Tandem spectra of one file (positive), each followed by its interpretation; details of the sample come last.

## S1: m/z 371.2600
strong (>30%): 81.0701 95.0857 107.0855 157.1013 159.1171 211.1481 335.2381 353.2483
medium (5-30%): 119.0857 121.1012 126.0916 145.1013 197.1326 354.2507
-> Level 4: C24H35O3+. tR 185 s.
Peaks: 353.2483 = C24H33O2+; 335.2381 = C24H31O+; 211.1481 = C16H19+; 197.1326 = C15H17+; 159.1171 = C12H15+; 157.1013 = C12H13+; 145.1013 = C11H13+; 121.1012 = C9H13+; 119.0857 = C9H11+; 107.0855 = C8H11+; 95.0857 = C7H11+; 81.0701 = C6H9+

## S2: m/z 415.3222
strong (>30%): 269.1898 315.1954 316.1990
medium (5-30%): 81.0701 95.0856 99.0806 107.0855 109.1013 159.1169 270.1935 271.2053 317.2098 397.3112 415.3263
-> Composition C27H43O3+; not identified further. tR 187 s.
Peaks: 397.3112 = C27H41O2+; 317.2098 = C20H29O3+; 315.1954 = C20H27O3+; 271.2053 = C19H27O+; 269.1898 = C19H25O+; 159.1169 = C12H15+; 109.1013 = C8H13+; 107.0855 = C8H11+; 99.0806 = C6H11O+; 95.0856 = C7H11+; 81.0701 = C6H9+

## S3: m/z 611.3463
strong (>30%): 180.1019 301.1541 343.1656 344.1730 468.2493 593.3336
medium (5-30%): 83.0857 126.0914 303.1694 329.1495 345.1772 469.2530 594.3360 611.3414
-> Ion C33H47N4O7+, likely [M+H]+ of C33H46N4O7; structure open. tR 188 s.
Peaks: 611.3414 = C33H47N4O7+ precursor; 593.3336 = C33H45N4O6+; 468.2493 = C26H34N3O5+; 343.1656 = C19H23N2O4+; 329.1495 = C18H21N2O4+; 303.1694 = C17H23N2O3+; 301.1541 = C17H21N2O3+; 180.1019 = C10H14NO2+; 126.0914 = C7H12NO+; 83.0857 = C6H11+

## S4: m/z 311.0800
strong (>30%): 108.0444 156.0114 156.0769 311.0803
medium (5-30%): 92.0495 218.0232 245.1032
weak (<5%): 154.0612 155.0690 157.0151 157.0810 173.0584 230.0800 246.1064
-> C12H14N4O4S, seen as [M+H]+. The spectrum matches Sulfadimethoxine, COc1cc(NS(=O)(=O)c2ccc(N)cc2)nc(OC)n1 (MSI level 2). Alternative with the same formula: Sulfadoxine (COc1ncnc(NS(=O)(=O)c2ccc(N)cc2)c1OC). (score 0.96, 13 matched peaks). tR 188 s.
Peaks: 311.0803 = C12H15N4O4S+ precursor; 245.1032 = C12H13N4O2+; 218.0232 = C6H8N3O4S+; 156.0769 = C6H10N3O2+; 156.0114 = C6H6NO2S+; 154.0612 = C6H8N3O2+; 108.0444 = C6H6NO+; 92.0495 = C6H6N+

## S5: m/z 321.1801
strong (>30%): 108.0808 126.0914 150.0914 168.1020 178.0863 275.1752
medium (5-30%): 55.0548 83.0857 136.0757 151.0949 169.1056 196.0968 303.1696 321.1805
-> Ion C17H25N2O4+, likely [M+H]+ of C17H24N2O4; structure open. tR 188 s.
Peaks: 321.1805 = C17H25N2O4+ precursor; 303.1696 = C17H23N2O3+; 275.1752 = C16H23N2O2+; 196.0968 = C10H14NO3+; 178.0863 = C10H12NO2+; 168.1020 = C9H14NO2+; 150.0914 = C9H12NO+; 136.0757 = C8H10NO+; 126.0914 = C7H12NO+; 108.0808 = C7H10N+; 83.0857 = C6H11+; 55.0548 = C4H7+

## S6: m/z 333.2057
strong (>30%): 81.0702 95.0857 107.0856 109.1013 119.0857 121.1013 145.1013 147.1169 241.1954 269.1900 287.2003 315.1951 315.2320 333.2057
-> Composition C20H29O4+; not identified further. tR 192 s.
Peaks: 333.2057 = C20H29O4+ precursor; 315.1951 = C20H27O3+; 287.2003 = C19H27O2+; 269.1900 = C19H25O+; 241.1954 = C18H25+; 147.1169 = C11H15+; 145.1013 = C11H13+; 121.1013 = C9H13+; 119.0857 = C9H11+; 109.1013 = C8H13+; 107.0856 = C8H11+; 95.0857 = C7H11+; 81.0702 = C6H9+

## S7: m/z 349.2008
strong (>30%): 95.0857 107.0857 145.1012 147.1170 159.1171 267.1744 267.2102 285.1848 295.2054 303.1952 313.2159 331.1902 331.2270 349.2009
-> Ion C20H29O5+, likely [M+H]+ of C20H28O5; structure open. tR 192 s.
Peaks: 349.2009 = C20H29O5+ precursor; 331.1902 = C20H27O4+; 303.1952 = C19H27O3+; 285.1848 = C19H25O2+; 267.1744 = C19H23O+; 159.1171 = C12H15+; 147.1170 = C11H15+; 145.1012 = C11H13+; 107.0857 = C8H11+; 95.0857 = C7H11+

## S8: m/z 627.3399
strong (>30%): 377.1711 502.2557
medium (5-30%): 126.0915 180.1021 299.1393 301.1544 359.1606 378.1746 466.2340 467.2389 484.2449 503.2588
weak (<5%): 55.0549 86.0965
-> Ion C33H47N4O8+, likely [M+H]+ of C33H46N4O8; structure open. tR 193 s.
Peaks: 484.2449 = C26H34N3O6+; 466.2340 = C26H32N3O5+; 377.1711 = C19H25N2O6+; 359.1606 = C19H23N2O5+; 301.1544 = C17H21N2O3+; 299.1393 = C17H19N2O3+; 180.1021 = C10H14NO2+; 126.0915 = C7H12NO+; 86.0965 = C5H12N+; 55.0549 = C4H7+

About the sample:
Species: Rattus norvegicus
Mass spectrometer: Q Exactive
Preparation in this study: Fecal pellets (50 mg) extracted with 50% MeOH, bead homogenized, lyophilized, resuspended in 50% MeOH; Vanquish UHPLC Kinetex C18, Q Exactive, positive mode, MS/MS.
Run details: material: feces
Project: ONR RatStudy
Tags: Sleep Deprivation
